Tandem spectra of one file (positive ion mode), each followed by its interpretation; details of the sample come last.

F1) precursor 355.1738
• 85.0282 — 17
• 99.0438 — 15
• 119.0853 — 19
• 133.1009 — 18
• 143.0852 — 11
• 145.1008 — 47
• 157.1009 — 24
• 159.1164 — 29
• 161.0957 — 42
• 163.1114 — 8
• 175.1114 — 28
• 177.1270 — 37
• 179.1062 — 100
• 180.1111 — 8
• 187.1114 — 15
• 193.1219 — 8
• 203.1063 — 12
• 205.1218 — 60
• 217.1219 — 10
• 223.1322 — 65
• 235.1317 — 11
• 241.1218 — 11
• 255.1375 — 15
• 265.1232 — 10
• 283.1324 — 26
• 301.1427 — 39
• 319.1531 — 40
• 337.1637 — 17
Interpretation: C18H27O7+; most likely C18H26O7 as [M+H]+. No structure assigned. Estimated probability 0.85. Observed at 234 s.
Fragment ions: 337.1637 C18H25O6+ loss of H2O; 319.1531 C18H23O5+ loss of 2 H2O; 301.1427 C18H21O4+ loss of 3 H2O; 283.1324 C18H19O3+ loss of H8O4; 255.1375 C17H19O2+ loss of CH8O5; 241.1218 C16H17O2+ loss of C2H10O5; 235.1317 C14H19O3+ loss of C4H8O4; 223.1322 C13H19O3+ loss of C5H8O4; 217.1219 C14H17O2+ loss of C4H10O5; 205.1218 C13H17O2+ loss of C5H10O5; 203.1063 C13H15O2+ loss of C5H12O5; 193.1219 C12H17O2+ loss of C6H10O5; 187.1114 C13H15O+ loss of C5H12O6; 179.1062 C11H15O2+ loss of C7H12O5; 177.1270 C12H17O+ loss of C6H10O6; 175.1114 C12H15O+ loss of C6H12O6; 163.1114 C11H15O+ loss of C7H12O6; 161.0957 C11H13O+ loss of C7H14O6; 159.1164 C12H15+ loss of C6H12O7; 157.1009 C12H13+ loss of C6H14O7; 145.1008 C11H13+; 143.0852 C11H11+; 133.1009 C10H13+; 119.0853 C9H11+; 99.0438 C5H7O2+; 85.0282 C4H5O2+

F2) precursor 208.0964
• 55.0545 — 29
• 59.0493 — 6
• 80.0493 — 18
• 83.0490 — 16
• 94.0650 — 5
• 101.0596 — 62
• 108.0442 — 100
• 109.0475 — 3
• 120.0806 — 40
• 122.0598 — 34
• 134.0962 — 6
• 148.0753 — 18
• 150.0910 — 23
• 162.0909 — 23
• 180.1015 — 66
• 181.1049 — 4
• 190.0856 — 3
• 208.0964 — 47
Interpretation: The ion is C11H14NO3+. Estimated probability 0.99. Observed at 234 s.
Structure candidates, most likely first: 5-[2-formyl-5-(hydroxymethyl)pyrrol-1-yl]pentanoic acid, O=Cc1ccc(CO)n1CCCCC(=O)O as [M+H-H2O]+ (in silico) 0.06; CC(C)C1C(=O)OCc2ccc(C=O)n21 as [M+H]+ 0.06; CC(CC(=O)O)Cn1c(C=O)ccc1CO as [M+H-H2O]+ (in silico) 0.03; none of these 0.85
Fragment ions: 208.0964 precursor; 180.1015 C10H14NO2+ loss of CO; 162.0909 C10H12NO+ loss of CH2O2; 150.0910 C9H12NO+ loss of C2H2O2; 148.0753 C9H10NO+ loss of C2H4O2; 134.0962 C9H12N+ loss of C2H2O3; 122.0598 C7H8NO+ loss of C4H6O2; 120.0806 C8H10N+ loss of C3H4O3; 108.0442 C6H6NO+ loss of C5H8O2; 101.0596 C5H9O2+ loss of C6H5NO; 94.0650 C6H8N+ loss of C5H6O3; 83.0490 C5H7O+ loss of C6H7NO2; 80.0493 C5H6N+ loss of C6H8O3; 59.0493 C3H7O+ loss of C8H7NO2; 55.0545 C4H7+ loss of C7H7NO3

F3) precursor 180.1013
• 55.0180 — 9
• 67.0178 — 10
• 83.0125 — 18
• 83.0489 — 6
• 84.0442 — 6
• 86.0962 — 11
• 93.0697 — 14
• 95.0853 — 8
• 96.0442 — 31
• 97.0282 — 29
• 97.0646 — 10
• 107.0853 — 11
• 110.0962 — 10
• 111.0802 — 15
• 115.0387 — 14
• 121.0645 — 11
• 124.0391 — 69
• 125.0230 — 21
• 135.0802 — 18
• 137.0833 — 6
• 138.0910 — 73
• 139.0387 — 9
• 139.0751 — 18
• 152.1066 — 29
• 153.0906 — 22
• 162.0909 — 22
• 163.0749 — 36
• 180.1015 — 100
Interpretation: Best ion formula, uncertain: C10H14NO2+. Estimated probability 0.87. Observed at 237 s.
Fragment ions: 180.1015 precursor; 163.0749 C10H11O2+ loss of NH3; 162.0909 C10H12NO+ loss of H2O; 153.0906 C9H13O2+ loss of HCN; 152.1066 C9H14NO+ loss of CO; 139.0751 C8H11O2+ loss of C2H3N; 138.0910 C8H12NO+ loss of C2H2O; 135.0802 C9H11O+ loss of CH3NO; 124.0391 C6H6NO2+ loss of C4H8; 121.0645 C8H9O+ loss of C2H5NO; 111.0802 C7H11O+ loss of C3H3NO; 110.0962 C7H12N+ loss of C3H2O2; 107.0853 C8H11+ loss of C2H3NO2; 97.0646 C6H9O+ loss of C4H5NO; 97.0282 C5H5O2+ loss of C5H9N; 96.0442 C5H6NO+ loss of C5H8O; 95.0853 C7H11+ loss of C3H3NO2; 93.0697 C7H9+ loss of C3H5NO2; 84.0442 C4H6NO+ loss of C6H8O; 83.0489 C5H7O+ loss of C5H7NO; 83.0125 C4H3O2+ loss of C6H11N; 67.0178 C4H3O+ loss of C6H11NO; 55.0180 C3H3O+ loss of C7H11NO

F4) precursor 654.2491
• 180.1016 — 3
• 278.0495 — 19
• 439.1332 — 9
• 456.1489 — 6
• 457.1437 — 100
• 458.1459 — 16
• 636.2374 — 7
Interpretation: Level 4: C28H34F3N7O8 | [M+H]+. Observed at 238 s.
Fragment ions: 636.2374 C28H33F3N7O7+ loss of H2O

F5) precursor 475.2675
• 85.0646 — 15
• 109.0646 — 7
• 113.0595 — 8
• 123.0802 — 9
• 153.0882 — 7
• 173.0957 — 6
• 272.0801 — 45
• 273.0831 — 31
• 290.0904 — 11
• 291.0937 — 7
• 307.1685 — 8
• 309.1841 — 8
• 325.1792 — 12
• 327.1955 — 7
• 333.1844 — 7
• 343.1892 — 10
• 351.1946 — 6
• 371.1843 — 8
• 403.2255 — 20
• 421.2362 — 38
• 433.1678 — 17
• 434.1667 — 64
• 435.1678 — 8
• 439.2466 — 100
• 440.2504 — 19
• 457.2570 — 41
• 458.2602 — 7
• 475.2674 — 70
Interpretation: The ion is C27H39O7+. Estimated probability 0.99. Observed at 240 s.
Fragment ions: 475.2674 precursor; 457.2570 C27H37O6+ loss of H2O; 439.2466 C27H35O5+ loss of 2 H2O; 421.2362 C27H33O4+ loss of 3 H2O; 403.2255 C27H31O3+ loss of H8O4; 371.1843 C22H27O5+ loss of C5H12O2; 343.1892 C21H27O4+ loss of C6H12O3; 327.1955 C21H27O3+ loss of C6H12O4; 325.1792 C21H25O3+ loss of C6H14O4; 309.1841 C21H25O2+ loss of C6H14O5; 173.0957 C12H13O+; 123.0802 C8H11O+; 113.0595 C6H9O2+; 109.0646 C7H9O+; 85.0646 C5H9O+

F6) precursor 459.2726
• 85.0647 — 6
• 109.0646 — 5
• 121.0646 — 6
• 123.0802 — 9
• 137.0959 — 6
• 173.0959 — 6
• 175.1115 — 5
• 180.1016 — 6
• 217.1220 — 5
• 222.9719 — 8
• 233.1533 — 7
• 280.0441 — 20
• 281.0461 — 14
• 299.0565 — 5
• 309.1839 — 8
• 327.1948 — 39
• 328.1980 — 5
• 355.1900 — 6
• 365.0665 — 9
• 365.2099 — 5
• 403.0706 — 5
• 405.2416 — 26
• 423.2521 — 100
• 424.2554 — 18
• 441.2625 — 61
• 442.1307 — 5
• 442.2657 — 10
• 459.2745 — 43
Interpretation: The ion is C27H39O6+. Estimated probability 0.99. Observed at 241 s.
Fragment ions: 459.2745 precursor; 441.2625 C27H37O5+ loss of H2O; 423.2521 C27H35O4+ loss of 2 H2O; 405.2416 C27H33O3+ loss of 3 H2O; 365.2099 C24H29O3+ loss of C3H10O3; 355.1900 C22H27O4+ loss of C5H12O2; 327.1948 C21H27O3+ loss of C6H12O3; 309.1839 C21H25O2+ loss of C6H14O4; 233.1533 C15H21O2+; 217.1220 C14H17O2+; 175.1115 C12H15O+; 173.0959 C12H13O+; 137.0959 C9H13O+; 123.0802 C8H11O+; 121.0646 C8H9O+; 109.0646 C7H9O+; 85.0647 C5H9O+

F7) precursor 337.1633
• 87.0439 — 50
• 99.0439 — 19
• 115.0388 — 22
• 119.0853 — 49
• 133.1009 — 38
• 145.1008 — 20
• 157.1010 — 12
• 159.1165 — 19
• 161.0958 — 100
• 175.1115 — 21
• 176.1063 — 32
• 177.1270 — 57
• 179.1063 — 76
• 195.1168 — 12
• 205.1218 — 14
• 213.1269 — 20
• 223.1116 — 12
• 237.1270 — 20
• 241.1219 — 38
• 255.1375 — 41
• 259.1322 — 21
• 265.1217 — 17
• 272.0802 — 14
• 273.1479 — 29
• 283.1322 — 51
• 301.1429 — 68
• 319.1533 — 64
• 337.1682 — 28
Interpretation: The ion is C18H25O6+. Estimated probability 0.99. Observed at 243 s.
Fragment ions: 319.1533 C18H23O5+ loss of H2O; 301.1429 C18H21O4+ loss of 2 H2O; 283.1322 C18H19O3+ loss of 3 H2O; 273.1479 C17H21O3+ loss of CH2O2 + H2O; 265.1217 C18H17O2+ loss of H8O4; 259.1322 C16H19O3+ loss of C2H6O3; 255.1375 C17H19O2+ loss of CH6O4; 241.1219 C16H17O2+ loss of C2H8O4; 237.1270 C17H17O+ loss of CH8O5; 223.1116 C16H15O+ loss of C2H10O5; 213.1269 C15H17O+ loss of C3H8O5; 205.1218 C13H17O2+ loss of C5H8O4; 195.1168 C15H15+ loss of C3H10O6; 179.1063 C11H15O2+ loss of C7H10O4; 177.1270 C12H17O+ loss of C6H8O5; 175.1115 C12H15O+ loss of C6H10O5; 161.0958 C11H13O+ loss of C7H12O5; 159.1165 C12H15+ loss of C6H10O6; 157.1010 C12H13+ loss of C6H12O6; 145.1008 C11H13+ loss of C7H12O6; 133.1009 C10H13+; 119.0853 C9H11+; 115.0388 C5H7O3+; 99.0439 C5H7O2+; 87.0439 C4H7O2+

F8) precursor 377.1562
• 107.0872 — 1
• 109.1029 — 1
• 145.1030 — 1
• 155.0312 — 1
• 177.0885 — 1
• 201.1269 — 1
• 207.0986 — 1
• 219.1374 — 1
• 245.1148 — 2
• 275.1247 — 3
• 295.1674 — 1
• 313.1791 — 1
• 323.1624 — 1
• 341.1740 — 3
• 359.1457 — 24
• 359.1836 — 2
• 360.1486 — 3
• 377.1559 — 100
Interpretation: C18H26NaO7+; most likely C18H26O7 as [M+Na]+. No structure assigned. Estimated probability 0.98. Observed at 243 s.
Fragment ions: 377.1559 precursor; 359.1457 C18H24NaO6+ loss of H2O; 275.1247 C14H20NaO4+ loss of C4H6O3; 245.1148 C13H18NaO3+ loss of C5H8O4; 219.1374 C14H19O2+ loss of C4H7NaO5; 201.1269 C14H17O+ loss of C4H9NaO6; 155.0312 C5H8NaO4+

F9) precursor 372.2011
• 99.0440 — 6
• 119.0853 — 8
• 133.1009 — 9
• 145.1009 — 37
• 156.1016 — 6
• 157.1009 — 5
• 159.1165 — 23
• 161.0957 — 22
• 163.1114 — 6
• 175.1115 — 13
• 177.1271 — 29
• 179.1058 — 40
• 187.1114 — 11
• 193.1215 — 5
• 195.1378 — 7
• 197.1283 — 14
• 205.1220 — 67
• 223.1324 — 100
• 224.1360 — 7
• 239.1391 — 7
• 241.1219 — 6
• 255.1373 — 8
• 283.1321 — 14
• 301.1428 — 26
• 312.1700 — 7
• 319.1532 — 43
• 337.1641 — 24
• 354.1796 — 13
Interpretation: C18H30NO7+; most likely C18H26O7 as [M+NH4]+. No structure assigned. Estimated probability 0.94. Observed at 244 s.
Fragment ions: 337.1641 C18H25O6+ loss of H2O + NH3; 319.1532 C18H23O5+ loss of 2 H2O + NH3; 301.1428 C18H21O4+ loss of H9NO3; 283.1321 C18H19O3+ loss of H11NO4; 255.1373 C17H19O2+ loss of CH11NO5; 241.1219 C16H17O2+ loss of C2H13NO5; 223.1324 C13H19O3+ loss of C5H11NO4; 205.1220 C13H17O2+ loss of C5H13NO5; 195.1378 C12H19O2+ loss of C6H11NO5; 193.1215 C12H17O2+ loss of C6H13NO5; 187.1114 C13H15O+ loss of C5H15NO6; 179.1058 C11H15O2+ loss of C7H15NO5; 177.1271 C12H17O+ loss of C6H13NO6; 175.1115 C12H15O+ loss of C6H15NO6; 163.1114 C11H15O+; 161.0957 C11H13O+; 159.1165 C12H15+; 157.1009 C12H13+; 156.1016 C8H14NO2+; 145.1009 C11H13+; 133.1009 C10H13+; 119.0853 C9H11+; 99.0440 C5H7O2+

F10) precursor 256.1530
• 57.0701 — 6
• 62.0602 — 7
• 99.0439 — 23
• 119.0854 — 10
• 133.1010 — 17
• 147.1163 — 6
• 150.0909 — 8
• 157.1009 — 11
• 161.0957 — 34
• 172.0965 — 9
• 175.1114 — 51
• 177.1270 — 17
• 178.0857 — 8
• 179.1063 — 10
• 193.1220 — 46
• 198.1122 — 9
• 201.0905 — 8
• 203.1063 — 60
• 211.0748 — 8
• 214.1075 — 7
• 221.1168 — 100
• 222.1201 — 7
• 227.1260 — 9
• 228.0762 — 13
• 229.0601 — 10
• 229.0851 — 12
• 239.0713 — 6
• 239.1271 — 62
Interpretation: The ion is C13H22NO4+. Estimated probability 1.00. Observed at 244 s.
Fragment ions: 239.1271 C13H19O4+ loss of NH3; 221.1168 C13H17O3+ loss of H2O + NH3; 214.1075 C10H16NO4+ loss of C3H6; 203.1063 C13H15O2+ loss of 2 H2O + NH3; 198.1122 C10H16NO3+ loss of C3H6O; 193.1220 C12H17O2+ loss of CH5NO2; 179.1063 C11H15O2+ loss of C2H7NO2; 178.0857 C10H12NO2+ loss of C3H10O2; 177.1270 C12H17O+ loss of CH5NO3; 175.1114 C12H15O+ loss of CH7NO3; 172.0965 C8H14NO3+ loss of C5H8O; 161.0957 C11H13O+ loss of C2H9NO3; 157.1009 C12H13+ loss of CH9NO4; 150.0909 C9H12NO+ loss of C4H10O3; 147.1163 C11H15+ loss of C2H7NO4; 133.1010 C10H13+ loss of C3H9NO4; 119.0854 C9H11+ loss of C4H11NO4; 99.0439 C5H7O2+ loss of C8H15NO2; 57.0701 C4H9+ loss of C9H13NO4

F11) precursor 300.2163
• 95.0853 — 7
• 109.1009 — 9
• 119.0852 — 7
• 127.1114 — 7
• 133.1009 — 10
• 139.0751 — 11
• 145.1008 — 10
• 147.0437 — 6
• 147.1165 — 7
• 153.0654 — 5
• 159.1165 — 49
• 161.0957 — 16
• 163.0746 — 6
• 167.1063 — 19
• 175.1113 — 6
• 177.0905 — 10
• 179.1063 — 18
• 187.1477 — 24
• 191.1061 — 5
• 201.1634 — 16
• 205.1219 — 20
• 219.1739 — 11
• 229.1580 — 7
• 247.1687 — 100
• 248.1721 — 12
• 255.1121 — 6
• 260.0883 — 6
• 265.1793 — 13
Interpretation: C16H30NO4+; most likely C16H26O4 as [M+NH4]+. No structure assigned. Estimated probability 0.99. Observed at 247 s.
Structure candidates for C16H26O4 [M+NH4]+, most likely first: CC12CCC3C(C)(C)C(O)CC(O)C3(C)C1CC(=O)O2 0.11; CC12CC(O)C3C(C)(C)C(O)CCC3(C)C1CC(=O)O2 0.06; none of these 0.83
Fragment ions: 265.1793 C16H25O3+ loss of H2O + NH3; 247.1687 C16H23O2+ loss of 2 H2O + NH3; 229.1580 C16H21O+ loss of H9NO3; 219.1739 C15H23O+ loss of CH7NO3; 205.1219 C13H17O2+ loss of C3H13NO2; 201.1634 C15H21+ loss of CH9NO4; 187.1477 C14H19+ loss of C2H11NO4; 167.1063 C10H15O2+ loss of C6H15NO2; 163.0746 C10H11O2+ loss of C6H19NO2; 161.0957 C11H13O+ loss of C5H17NO3; 159.1165 C12H15+ loss of C4H15NO4; 147.1165 C11H15+ loss of C5H15NO4; 147.0437 C9H7O2+ loss of C7H23NO2; 145.1008 C11H13+ loss of C5H17NO4; 139.0751 C8H11O2+ loss of C8H19NO2; 133.1009 C10H13+ loss of C6H17NO4; 127.1114 C8H15O+ loss of C8H15NO3; 119.0852 C9H11+ loss of C7H19NO4; 109.1009 C8H13+ loss of C8H17NO4; 95.0853 C7H11+

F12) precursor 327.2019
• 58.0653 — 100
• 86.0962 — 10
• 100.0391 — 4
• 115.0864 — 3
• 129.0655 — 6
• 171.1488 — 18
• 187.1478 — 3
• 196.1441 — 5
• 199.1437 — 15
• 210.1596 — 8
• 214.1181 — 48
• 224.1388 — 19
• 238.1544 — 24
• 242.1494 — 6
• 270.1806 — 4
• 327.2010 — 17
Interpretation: C15H27N4O4+; most likely C15H26N4O4 as [M+H]+. No structure assigned. Class: Carboxylic acids and derivatives. Estimated probability 0.99. Observed at 249 s.
Fragment ions: 327.2010 precursor; 270.1806 C13H24N3O3+ loss of C2H3NO; 242.1494 C11H20N3O3+ loss of C4H7NO; 238.1544 C12H20N3O2+ loss of C3H7NO2; 224.1388 C11H18N3O2+ loss of C4H9NO2; 214.1181 C9H16N3O3+ loss of C6H11NO; 210.1596 C11H20N3O+ loss of C4H7NO3; 199.1437 C10H19N2O2+ loss of C5H8N2O2; 196.1441 C10H18N3O+ loss of C5H9NO3; 171.1488 C9H19N2O+ loss of C6H8N2O3; 129.0655 C5H9N2O2+ loss of C10H18N2O2; 86.0962 C5H12N+; 58.0653 C3H8N+

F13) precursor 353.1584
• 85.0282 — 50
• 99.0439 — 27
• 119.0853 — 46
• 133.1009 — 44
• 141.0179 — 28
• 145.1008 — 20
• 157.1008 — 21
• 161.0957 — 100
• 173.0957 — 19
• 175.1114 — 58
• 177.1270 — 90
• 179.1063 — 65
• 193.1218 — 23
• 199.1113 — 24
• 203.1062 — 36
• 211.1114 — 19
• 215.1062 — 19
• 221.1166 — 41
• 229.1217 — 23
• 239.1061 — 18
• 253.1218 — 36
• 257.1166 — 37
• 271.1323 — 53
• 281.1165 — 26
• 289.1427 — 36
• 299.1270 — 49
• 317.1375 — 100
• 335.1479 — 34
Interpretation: C18H25O7+; most likely C18H24O7 as [M+H]+. No structure assigned. Estimated probability 0.82. Observed at 250 s.
Fragment ions: 335.1479 C18H23O6+ loss of H2O; 317.1375 C18H21O5+ loss of 2 H2O; 299.1270 C18H19O4+ loss of 3 H2O; 289.1427 C17H21O4+ loss of CH2O2 + H2O; 281.1165 C18H17O3+ loss of H8O4; 271.1323 C17H19O3+ loss of CH6O4; 257.1166 C16H17O3+ loss of C2H8O4; 253.1218 C17H17O2+ loss of CH8O5; 239.1061 C16H15O2+ loss of C2H10O5; 229.1217 C15H17O2+ loss of C3H8O5; 221.1166 C13H17O3+ loss of C5H8O4; 215.1062 C14H15O2+ loss of C4H10O5; 211.1114 C15H15O+ loss of C3H10O6; 203.1062 C13H15O2+ loss of C5H10O5; 199.1113 C14H15O+ loss of C4H10O6; 193.1218 C12H17O2+ loss of C6H8O5; 179.1063 C11H15O2+ loss of C7H10O5; 177.1270 C12H17O+ loss of C6H8O6; 175.1114 C12H15O+ loss of C6H10O6; 173.0957 C12H13O+ loss of C6H12O6; 161.0957 C11H13O+ loss of C7H12O6; 157.1008 C12H13+ loss of C6H12O7; 145.1008 C11H13+; 141.0179 C6H5O4+; 133.1009 C10H13+; 119.0853 C9H11+; 99.0439 C5H7O2+; 85.0282 C4H5O2+

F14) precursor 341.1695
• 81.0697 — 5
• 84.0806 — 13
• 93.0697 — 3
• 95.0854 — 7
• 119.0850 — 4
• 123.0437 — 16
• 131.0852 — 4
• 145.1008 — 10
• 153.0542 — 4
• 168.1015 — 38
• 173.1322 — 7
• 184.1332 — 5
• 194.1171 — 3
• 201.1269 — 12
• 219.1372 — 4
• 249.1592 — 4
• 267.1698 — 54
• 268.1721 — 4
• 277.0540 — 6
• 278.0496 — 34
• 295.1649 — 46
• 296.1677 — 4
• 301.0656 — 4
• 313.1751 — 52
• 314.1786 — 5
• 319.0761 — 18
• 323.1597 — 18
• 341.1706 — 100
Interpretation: The ion is C16H25N2O6+. Estimated probability 0.99. Observed at 251 s.
Fragment ions: 341.1706 precursor; 323.1597 C16H23N2O5+ loss of H2O; 313.1751 C15H25N2O5+ loss of CO; 295.1649 C15H23N2O4+ loss of CH2O2; 267.1698 C14H23N2O3+ loss of C2H2O3; 249.1592 C14H21N2O2+ loss of C2H4O4; 219.1372 C14H19O2+ loss of C2H6N2O4; 201.1269 C14H17O+ loss of C2H8N2O5; 194.1171 C11H16NO2+ loss of C5H9NO4; 184.1332 C10H18NO2+ loss of C6H7NO4; 173.1322 C13H17+ loss of C3H8N2O6; 168.1015 C9H14NO2+ loss of C7H11NO4; 153.0542 C8H9O3+ loss of C8H16N2O3; 145.1008 C11H13+ loss of C5H12N2O6; 131.0852 C10H11+; 123.0437 C7H7O2+; 119.0850 C9H11+; 95.0854 C7H11+; 93.0697 C7H9+; 84.0806 C5H10N+; 81.0697 C6H9+

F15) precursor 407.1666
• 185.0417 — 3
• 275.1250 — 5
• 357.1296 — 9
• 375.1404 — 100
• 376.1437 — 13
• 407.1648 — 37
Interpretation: C19H28NaO8+; most likely C19H28O8 as [M+Na]+. No structure assigned. Estimated probability 0.98. Observed at 251 s.
Fragment ions: 407.1648 precursor; 375.1404 C18H24NaO7+ loss of CH4O; 275.1250 C14H20NaO4+ loss of C5H8O4

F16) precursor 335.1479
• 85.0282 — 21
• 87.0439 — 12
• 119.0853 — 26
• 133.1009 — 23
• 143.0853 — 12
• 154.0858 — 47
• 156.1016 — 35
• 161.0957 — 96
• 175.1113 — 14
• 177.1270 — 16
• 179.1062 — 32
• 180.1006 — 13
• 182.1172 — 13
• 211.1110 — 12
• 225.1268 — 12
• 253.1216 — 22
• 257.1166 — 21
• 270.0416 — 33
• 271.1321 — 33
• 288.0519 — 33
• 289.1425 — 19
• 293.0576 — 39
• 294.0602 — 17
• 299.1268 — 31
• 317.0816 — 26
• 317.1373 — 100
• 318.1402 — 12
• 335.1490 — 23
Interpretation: The ion is C18H23O6+. Estimated probability 0.99. Observed at 251 s.
Fragment ions: 335.1490 precursor; 317.1373 C18H21O5+ loss of H2O; 299.1268 C18H19O4+ loss of 2 H2O; 289.1425 C17H21O4+ loss of CH2O2; 271.1321 C17H19O3+ loss of CH2O2 + H2O; 257.1166 C16H17O3+ loss of C2H6O3; 253.1216 C17H17O2+ loss of CH6O4; 225.1268 C16H17O+ loss of C2H6O5; 211.1110 C15H15O+ loss of C3H8O5; 179.1062 C11H15O2+ loss of C7H8O4; 177.1270 C12H17O+ loss of C6H6O5; 175.1113 C12H15O+ loss of C6H8O5; 161.0957 C11H13O+ loss of C7H10O5; 143.0853 C11H11+ loss of C7H12O6; 133.1009 C10H13+; 119.0853 C9H11+; 87.0439 C4H7O2+; 85.0282 C4H5O2+

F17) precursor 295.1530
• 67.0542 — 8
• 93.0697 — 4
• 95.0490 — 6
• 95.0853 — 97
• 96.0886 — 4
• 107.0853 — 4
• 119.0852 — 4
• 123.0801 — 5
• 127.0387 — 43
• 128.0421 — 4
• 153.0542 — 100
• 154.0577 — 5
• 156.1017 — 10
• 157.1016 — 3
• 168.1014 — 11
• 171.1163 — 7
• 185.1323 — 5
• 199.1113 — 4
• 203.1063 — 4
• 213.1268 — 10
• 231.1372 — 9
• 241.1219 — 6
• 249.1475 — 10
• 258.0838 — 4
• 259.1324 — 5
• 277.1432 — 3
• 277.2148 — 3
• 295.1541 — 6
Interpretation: The ion is C16H23O5+. Estimated probability 1.00. Observed at 252 s.
Fragment ions: 295.1541 precursor; 259.1324 C16H19O3+ loss of 2 H2O; 249.1475 C15H21O3+ loss of CH2O2; 241.1219 C16H17O2+ loss of 3 H2O; 231.1372 C15H19O2+ loss of CH2O2 + H2O; 213.1268 C15H17O+ loss of CH6O4; 185.1323 C14H17+ loss of C2H6O5; 171.1163 C13H15+ loss of C3H8O5; 153.0542 C8H9O3+ loss of C8H14O2; 127.0387 C6H7O3+ loss of C10H16O2; 123.0801 C8H11O+ loss of C8H12O4; 95.0853 C7H11+; 95.0490 C6H7O+; 93.0697 C7H9+; 67.0542 C5H7+

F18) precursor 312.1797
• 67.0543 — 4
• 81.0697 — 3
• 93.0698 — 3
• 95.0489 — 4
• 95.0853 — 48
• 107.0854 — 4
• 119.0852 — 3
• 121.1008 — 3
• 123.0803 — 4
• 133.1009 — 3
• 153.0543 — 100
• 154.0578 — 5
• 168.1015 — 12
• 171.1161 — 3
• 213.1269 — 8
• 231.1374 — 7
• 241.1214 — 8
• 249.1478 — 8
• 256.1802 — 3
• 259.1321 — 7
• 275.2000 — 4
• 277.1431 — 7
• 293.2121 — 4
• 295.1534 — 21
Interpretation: C16H26NO5+; most likely C16H22O5 as [M+NH4]+. No structure assigned. Estimated probability 0.99. Observed at 252 s.
Fragment ions: 295.1534 C16H23O5+ loss of NH3; 277.1431 C16H21O4+ loss of H2O + NH3; 259.1321 C16H19O3+ loss of 2 H2O + NH3; 249.1478 C15H21O3+ loss of CH5NO2; 241.1214 C16H17O2+ loss of H9NO3; 231.1374 C15H19O2+ loss of CH7NO3; 213.1269 C15H17O+ loss of CH9NO4; 168.1015 C9H14NO2+ loss of C7H12O3; 153.0543 C8H9O3+ loss of C8H17NO2; 95.0853 C7H11+; 67.0543 C5H7+

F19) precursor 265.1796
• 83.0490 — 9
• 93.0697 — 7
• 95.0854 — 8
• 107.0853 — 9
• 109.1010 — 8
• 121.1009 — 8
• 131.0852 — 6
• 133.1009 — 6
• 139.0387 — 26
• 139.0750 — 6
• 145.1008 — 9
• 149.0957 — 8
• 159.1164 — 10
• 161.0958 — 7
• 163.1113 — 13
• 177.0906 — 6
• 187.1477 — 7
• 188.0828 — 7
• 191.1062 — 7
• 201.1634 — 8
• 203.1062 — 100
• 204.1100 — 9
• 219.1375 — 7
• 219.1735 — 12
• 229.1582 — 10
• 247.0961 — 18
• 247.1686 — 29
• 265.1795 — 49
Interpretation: The ion is C16H25O3+. Estimated probability 0.99. Observed at 253 s.
Fragment ions: 265.1795 precursor; 247.1686 C16H23O2+ loss of H2O; 229.1582 C16H21O+ loss of 2 H2O; 219.1735 C15H23O+ loss of CH2O2; 219.1375 C14H19O2+ loss of C2H6O; 203.1062 C13H15O2+ loss of C3H10O; 201.1634 C15H21+ loss of CH2O2 + H2O; 191.1062 C12H15O2+ loss of C4H10O; 187.1477 C14H19+ loss of C2H6O3; 177.0906 C11H13O2+ loss of C5H12O; 163.1113 C11H15O+ loss of C5H10O2; 161.0958 C11H13O+ loss of C5H12O2; 159.1164 C12H15+ loss of C4H10O3; 149.0957 C10H13O+ loss of C6H12O2; 145.1008 C11H13+ loss of C5H12O3; 139.0750 C8H11O2+ loss of C8H14O; 139.0387 C7H7O3+ loss of C9H18; 133.1009 C10H13+ loss of C6H12O3; 131.0852 C10H11+ loss of C6H14O3; 109.1010 C8H13+ loss of C8H12O3; 107.0853 C8H11+ loss of C8H14O3; 95.0854 C7H11+ loss of C9H14O3; 93.0697 C7H9+ loss of C9H16O3; 83.0490 C5H7O+ loss of C11H18O2

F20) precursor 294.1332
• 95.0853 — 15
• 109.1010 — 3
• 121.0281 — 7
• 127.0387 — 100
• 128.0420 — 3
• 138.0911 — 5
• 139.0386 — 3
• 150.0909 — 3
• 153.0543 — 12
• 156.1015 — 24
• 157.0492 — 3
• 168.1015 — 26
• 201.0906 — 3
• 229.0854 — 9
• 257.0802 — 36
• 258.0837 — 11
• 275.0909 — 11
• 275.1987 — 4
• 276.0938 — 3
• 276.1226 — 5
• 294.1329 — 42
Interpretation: C15H20NO5+; most likely C15H19NO5 as [M+H]+. No structure assigned. Estimated probability 0.93. Observed at 253 s.
Fragment ions: 294.1329 precursor; 276.1226 C15H18NO4+ loss of H2O; 229.0854 C14H13O3+ loss of CH7NO2; 168.1015 C9H14NO2+ loss of C6H6O3; 156.1015 C8H14NO2+ loss of C7H6O3; 153.0543 C8H9O3+ loss of C7H11NO2; 138.0911 C8H12NO+ loss of C7H8O4; 127.0387 C6H7O3+ loss of C9H13NO2; 121.0281 C7H5O2+ loss of C8H15NO3; 95.0853 C7H11+ loss of C8H9NO5

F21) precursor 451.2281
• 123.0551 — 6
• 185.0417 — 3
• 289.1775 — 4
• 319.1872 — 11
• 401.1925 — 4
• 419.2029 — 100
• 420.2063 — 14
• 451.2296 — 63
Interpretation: C22H36NaO8+; most likely C22H36O8 as [M+Na]+. No structure assigned. Estimated probability 0.98. Observed at 254 s.
Fragment ions: 451.2296 precursor; 419.2029 C21H32NaO7+ loss of CH4O; 319.1872 C17H28NaO4+ loss of C5H8O4

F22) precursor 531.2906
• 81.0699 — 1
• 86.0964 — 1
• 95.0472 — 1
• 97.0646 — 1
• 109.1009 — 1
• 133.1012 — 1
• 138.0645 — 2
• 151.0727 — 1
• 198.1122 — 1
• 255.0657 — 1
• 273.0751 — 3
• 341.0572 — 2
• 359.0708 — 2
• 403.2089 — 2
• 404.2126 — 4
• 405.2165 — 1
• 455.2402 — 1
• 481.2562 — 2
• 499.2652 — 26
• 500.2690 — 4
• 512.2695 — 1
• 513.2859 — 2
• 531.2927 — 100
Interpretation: C28H44NaO8+; most likely C28H44O8 as [M+Na]+. No structure assigned. Class: Steroids and steroid derivatives. Estimated probability 0.96. Observed at 255 s.
Fragment ions: 531.2927 precursor; 499.2652 C27H40NaO7+ loss of CH4O; 403.2089 C21H32NaO6+ loss of C7H12O2; 273.0751 C15H13O5+; 97.0646 C6H9O+; 95.0472 C4H8NaO+

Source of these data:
Source: Alternaria
Mass spectrometer: Q Exactive
Study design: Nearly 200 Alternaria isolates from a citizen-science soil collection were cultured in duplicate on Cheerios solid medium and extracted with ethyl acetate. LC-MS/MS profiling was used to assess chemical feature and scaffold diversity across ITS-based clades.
Run details: method: C18 reverse phase, positive ESI, Q Exactive; material: fungal culture extract; extract: ethyl acetate; time: 3 weeks
Data set: Chemical and Genetic Fungal Diversity
Accession: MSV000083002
